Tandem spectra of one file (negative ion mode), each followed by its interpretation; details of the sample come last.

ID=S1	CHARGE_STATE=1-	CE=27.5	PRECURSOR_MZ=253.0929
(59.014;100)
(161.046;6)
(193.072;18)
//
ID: Composition C9H17O8-; not identified further. Likely class: Organooxygen compounds. Estimated probability 1.00.

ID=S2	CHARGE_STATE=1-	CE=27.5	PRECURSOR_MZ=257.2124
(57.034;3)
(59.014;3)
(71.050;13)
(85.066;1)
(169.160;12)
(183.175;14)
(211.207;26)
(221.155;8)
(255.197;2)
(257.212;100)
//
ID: Composition C15H29O3-; not identified further. Likely class: Fatty Acyls. Estimated probability 1.00.

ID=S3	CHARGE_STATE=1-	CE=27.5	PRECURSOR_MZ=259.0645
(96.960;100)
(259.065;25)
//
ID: C11H15O5S-; most likely C11H16O5S as [M-H]-. No structure assigned. Estimated probability 0.94.

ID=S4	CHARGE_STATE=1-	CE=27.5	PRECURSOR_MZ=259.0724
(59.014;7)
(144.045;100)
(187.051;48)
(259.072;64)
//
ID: C13H11N2O4-; most likely C13H12N2O4 as [M-H]-. No structure assigned. Estimated probability 0.94.
Candidates for C13H12N2O4 [M-H]-, with the chance of each: 3-[(1-oxo-2H-isoquinoline-7-carbonyl)amino]propanoic acid, O=C(O)CCNC(=O)c1ccc2cc[nH]c(=O)c2c1 (0.28) | 3-[(4-oxo-1H-quinoline-2-carbonyl)amino]propanoic acid, O=C(O)CCNC(=O)c1cc(=O)c2ccccc2[nH]1 (0.14) | 3-[(2-oxo-1H-quinoline-4-carbonyl)amino]propanoic acid, O=C(O)CCNC(=O)c1cc(=O)[nH]c2ccccc12 (0.13) | 3-[(1-oxo-2H-isoquinoline-3-carbonyl)amino]propanoic acid, O=C(O)CCNC(=O)c1cc2ccccc2c(=O)[nH]1 (0.07) | something else (0.38)

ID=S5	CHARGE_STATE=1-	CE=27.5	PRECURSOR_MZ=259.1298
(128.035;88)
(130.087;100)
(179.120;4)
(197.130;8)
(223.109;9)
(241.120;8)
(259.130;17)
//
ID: Composition C11H19N2O5-; not identified further. Estimated probability 1.00.

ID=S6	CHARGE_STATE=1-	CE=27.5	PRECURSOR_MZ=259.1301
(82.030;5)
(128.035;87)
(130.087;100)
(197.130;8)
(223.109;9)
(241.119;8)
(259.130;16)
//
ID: Composition C11H19N2O5-; not identified further. Likely class: Carboxylic acids and derivatives. Estimated probability 1.00.

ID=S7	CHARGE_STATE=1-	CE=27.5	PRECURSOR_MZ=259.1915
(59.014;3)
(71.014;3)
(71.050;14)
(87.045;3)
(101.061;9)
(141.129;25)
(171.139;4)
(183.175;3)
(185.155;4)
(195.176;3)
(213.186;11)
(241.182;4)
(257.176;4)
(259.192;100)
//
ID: Composition C14H27O4-; not identified further. Estimated probability 1.00.

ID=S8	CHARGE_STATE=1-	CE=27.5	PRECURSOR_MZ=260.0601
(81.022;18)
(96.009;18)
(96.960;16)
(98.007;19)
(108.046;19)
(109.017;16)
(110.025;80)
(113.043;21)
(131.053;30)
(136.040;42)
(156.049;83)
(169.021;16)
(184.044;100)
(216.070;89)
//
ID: Tentative composition C10H14NO5S-. Estimated probability 0.68.

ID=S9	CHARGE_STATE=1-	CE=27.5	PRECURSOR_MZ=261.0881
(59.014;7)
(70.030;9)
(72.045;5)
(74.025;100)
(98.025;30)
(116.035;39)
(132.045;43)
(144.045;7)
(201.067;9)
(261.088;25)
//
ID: C13H13N2O4-; most likely C13H14N2O4 as [M-H]-. No structure assigned. Estimated probability 1.00.
Candidates for C13H14N2O4 [M-H]-, with the chance of each: 2-acetamido-3-(5-hydroxy-1H-indol-3-yl)propanoic acid, CC(=O)NC(Cc1c[nH]c2ccc(O)cc12)C(=O)O (0.24) | 2-acetamido-3-(2-oxo-1,3-dihydroindol-3-yl)propanoic acid, CC(=O)NC(CC1C(=O)Nc2ccccc21)C(=O)O (0.16) | CC(=O)NC(Cc1c[nH]c2cc(O)ccc12)C(=O)O (0.09) | something else (0.51)

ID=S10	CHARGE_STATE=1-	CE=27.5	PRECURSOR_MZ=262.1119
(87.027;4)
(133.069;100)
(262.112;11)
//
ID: C11H20NO4S-; most likely C11H21NO4S as [M-H]-. No structure assigned. Likely class: Carboxylic acids and derivatives. Estimated probability 1.00.

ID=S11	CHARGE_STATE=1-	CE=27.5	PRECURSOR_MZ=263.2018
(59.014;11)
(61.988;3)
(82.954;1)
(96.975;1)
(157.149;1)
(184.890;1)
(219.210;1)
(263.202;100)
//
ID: Composition C17H27O2-; not identified further. Estimated probability 0.95.

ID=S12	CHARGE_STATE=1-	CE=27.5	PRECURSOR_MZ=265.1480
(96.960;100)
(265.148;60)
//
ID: [M-H]- of C12H26O4S: Dodecyl sulfate, CCCCCCCCCCCCOS(=O)(=O)O, or an isomer much like it. Likely class: Organic sulfuric acids and derivatives. Estimated probability 0.91.
Candidates for C12H26O4S [M-H]-, with the chance of each: Dodecyl sulfate, CCCCCCCCCCCCOS(=O)(=O)O (0.91) | something else (0.09)

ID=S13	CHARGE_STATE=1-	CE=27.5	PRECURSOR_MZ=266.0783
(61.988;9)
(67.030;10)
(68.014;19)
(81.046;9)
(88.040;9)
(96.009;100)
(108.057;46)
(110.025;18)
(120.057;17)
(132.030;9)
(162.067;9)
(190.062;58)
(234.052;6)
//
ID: C11H12N3O5-; most likely C11H13N3O5 as [M-H]-. No structure assigned. Likely class: Carboxylic acids and derivatives. Estimated probability 1.00.
Candidates for C11H13N3O5 [M-H]-, with the chance of each: COC(=O)C=CC(=O)NC(Cc1cnc[nH]1)C(=O)O (in silico) (0.24) | something else (0.76)

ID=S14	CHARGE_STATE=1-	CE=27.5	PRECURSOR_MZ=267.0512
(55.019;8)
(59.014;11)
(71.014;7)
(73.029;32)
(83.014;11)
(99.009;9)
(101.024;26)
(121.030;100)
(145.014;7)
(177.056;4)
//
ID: C12H11O7-; most likely C12H12O7 as [M-H]-. No structure assigned. Estimated probability 0.98.

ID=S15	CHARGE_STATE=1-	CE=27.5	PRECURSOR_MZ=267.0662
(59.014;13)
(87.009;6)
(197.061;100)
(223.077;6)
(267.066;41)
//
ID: C16H11O4-; most likely C16H12O4 as [M-H]-. No structure assigned. Estimated probability 0.95.
Candidates for C16H12O4 [M-H]-, with the chance of each: 9H-xanthen-1-yl 2-oxopropanoate, CC(=O)C(=O)Oc1cccc2c1Cc1ccccc1O2 (0.13) | something else (0.87)

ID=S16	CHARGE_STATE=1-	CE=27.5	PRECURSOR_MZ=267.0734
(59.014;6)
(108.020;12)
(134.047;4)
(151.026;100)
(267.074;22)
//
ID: C10H11N4O5-; most likely C10H12N4O5 as [M-H]-. No structure assigned. Likely class: Purine nucleosides. Estimated probability 0.99.
Candidates for C10H12N4O5 [M-H]-, with the chance of each: O=c1[nH]c(=O)c2ncn(C3CC(O)C(CO)O3)c2[nH]1 (0.14) | xanthosine, O=c1nc(O)c2c(ncn2C2CC(O)C(CO)O2)[nH]1 (0.11) | O=c1[nH]c2ncn(C3CC(O)C(CO)O3)c(=O)c2[nH]1 (0.04) | something else (0.71)

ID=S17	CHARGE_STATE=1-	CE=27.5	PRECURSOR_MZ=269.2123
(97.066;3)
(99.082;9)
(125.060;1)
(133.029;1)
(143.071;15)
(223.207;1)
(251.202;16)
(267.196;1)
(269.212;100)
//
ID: Composition C16H29O3-; not identified further. Likely class: Fatty Acyls. Estimated probability 1.00.

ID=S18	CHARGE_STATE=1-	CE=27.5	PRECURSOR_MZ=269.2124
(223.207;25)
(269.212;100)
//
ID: Composition C16H29O3-; not identified further. Estimated probability 0.98.

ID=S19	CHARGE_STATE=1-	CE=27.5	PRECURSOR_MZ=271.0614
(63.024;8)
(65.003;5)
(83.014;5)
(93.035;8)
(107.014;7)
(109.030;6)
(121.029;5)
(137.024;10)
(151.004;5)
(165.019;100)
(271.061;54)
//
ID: Composition C15H11O5-; not identified further. Estimated probability 1.00.

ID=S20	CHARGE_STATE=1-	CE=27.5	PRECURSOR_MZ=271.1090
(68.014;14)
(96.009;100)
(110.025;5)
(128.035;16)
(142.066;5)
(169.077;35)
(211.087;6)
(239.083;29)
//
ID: Tentative composition C15H15N2O3-. Estimated probability 0.73.

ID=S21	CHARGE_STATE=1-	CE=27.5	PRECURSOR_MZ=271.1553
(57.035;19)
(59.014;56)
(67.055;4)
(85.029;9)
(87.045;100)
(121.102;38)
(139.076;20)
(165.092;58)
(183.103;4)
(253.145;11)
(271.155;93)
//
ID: C14H23O5-; most likely C14H24O5 as [M-H]-. No structure assigned. Estimated probability 0.99.

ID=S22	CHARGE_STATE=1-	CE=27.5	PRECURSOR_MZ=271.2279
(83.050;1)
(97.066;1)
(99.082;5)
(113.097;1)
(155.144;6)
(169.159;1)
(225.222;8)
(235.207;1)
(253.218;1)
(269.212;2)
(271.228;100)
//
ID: Composition C16H31O3-; not identified further. Estimated probability 1.00.

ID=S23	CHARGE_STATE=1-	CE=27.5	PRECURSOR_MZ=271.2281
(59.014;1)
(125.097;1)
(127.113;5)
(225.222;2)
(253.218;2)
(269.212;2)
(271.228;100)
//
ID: Composition C16H31O3-; not identified further. Estimated probability 1.00.

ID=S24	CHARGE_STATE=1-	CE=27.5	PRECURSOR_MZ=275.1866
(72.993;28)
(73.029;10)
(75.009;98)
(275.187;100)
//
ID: C14H27O5-; most likely C14H28O5 as [M-H]-. No structure assigned. Likely class: Fatty Acyls. Estimated probability 0.99.
Candidates for C14H28O5 [M-H]-, with the chance of each: CCCCCCCCCC(O)CC(O)C(O)C(=O)O (in silico) (0.15) | something else (0.85)

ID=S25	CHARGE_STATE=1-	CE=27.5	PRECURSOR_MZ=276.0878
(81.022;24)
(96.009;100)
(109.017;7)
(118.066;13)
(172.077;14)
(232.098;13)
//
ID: C14H14NO5-; most likely C14H15NO5 as [M-H]-. No structure assigned. Estimated probability 0.99.
Candidates for C14H15NO5 [M-H]-, with the chance of each: COC(=O)C=CC(=O)NC(Cc1ccccc1)C(=O)O (in silico) (0.21) | COC(=O)C(Cc1ccccc1)NC(=O)C=CC(=O)O (0.10) | something else (0.69)

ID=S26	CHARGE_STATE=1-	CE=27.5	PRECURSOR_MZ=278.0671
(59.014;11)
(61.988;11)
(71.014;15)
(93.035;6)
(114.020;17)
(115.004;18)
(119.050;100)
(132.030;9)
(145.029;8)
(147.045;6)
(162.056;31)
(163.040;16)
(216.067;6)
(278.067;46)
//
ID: Composition C13H12NO6-; not identified further. Likely class: Carboxylic acids and derivatives. Estimated probability 1.00.

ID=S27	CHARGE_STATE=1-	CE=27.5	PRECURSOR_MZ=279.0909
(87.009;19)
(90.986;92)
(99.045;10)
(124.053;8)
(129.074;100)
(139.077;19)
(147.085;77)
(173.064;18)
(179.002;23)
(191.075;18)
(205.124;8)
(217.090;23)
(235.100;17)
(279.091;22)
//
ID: C11H19O6S-; most likely C11H20O6S as [M-H]-. No structure assigned. Estimated probability 0.99.
Candidates for C11H20O6S [M-H]-, with the chance of each: CCCCCC(O)C(SCC(O)C(=O)O)C(=O)O (in silico) (0.12) | something else (0.88)

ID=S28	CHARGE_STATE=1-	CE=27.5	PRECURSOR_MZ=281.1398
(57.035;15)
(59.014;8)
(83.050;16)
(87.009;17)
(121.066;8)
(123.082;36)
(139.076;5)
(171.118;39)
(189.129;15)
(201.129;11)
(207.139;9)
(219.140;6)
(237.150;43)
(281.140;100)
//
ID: C15H21O5-; most likely C15H22O5 as [M-H]-. No structure assigned. Estimated probability 0.99.
Candidates for C15H22O5 [M-H]-, with the chance of each: CC(C=CC1(O)C2(C)COC1(C)CC(O)C2)=CC(=O)O (0.43) | CC(C=CC1CC2(CO2)CC(CC(=O)O)O1)=CCCO (0.09) | something else (0.48)

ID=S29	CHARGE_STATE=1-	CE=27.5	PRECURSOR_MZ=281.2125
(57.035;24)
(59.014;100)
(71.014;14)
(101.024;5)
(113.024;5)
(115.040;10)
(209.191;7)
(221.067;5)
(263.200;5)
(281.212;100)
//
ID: Composition C17H29O3-; not identified further. Estimated probability 0.98.

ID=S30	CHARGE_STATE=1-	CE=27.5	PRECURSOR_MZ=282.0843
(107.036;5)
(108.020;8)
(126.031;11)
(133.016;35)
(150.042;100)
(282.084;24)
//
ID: [M-H]- of Guanosine (C10H13N5O5); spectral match. n1cn(C2OC(CO)C(O)C2O)c2[nH]c(N)nc(=O)c12.

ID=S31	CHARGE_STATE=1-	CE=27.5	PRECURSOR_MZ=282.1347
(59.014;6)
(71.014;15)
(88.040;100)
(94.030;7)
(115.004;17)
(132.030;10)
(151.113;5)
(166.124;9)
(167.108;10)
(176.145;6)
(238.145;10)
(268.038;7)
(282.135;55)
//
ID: C14H20NO5-; most likely C14H21NO5 as [M-H]-. No structure assigned. Likely class: Carboxylic acids and derivatives. Estimated probability 0.98.

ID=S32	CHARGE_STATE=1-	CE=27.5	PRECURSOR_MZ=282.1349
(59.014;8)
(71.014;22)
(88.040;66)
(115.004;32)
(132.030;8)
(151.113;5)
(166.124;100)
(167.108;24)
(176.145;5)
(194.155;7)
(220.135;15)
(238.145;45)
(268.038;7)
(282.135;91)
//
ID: Composition C14H20NO5-; not identified further. Likely class: Carboxylic acids and derivatives. Estimated probability 1.00.

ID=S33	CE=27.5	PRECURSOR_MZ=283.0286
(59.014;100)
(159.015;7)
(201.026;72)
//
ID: Unassigned.

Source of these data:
Study organism: Glycine max
Instrument: Q Exactive
Dataset: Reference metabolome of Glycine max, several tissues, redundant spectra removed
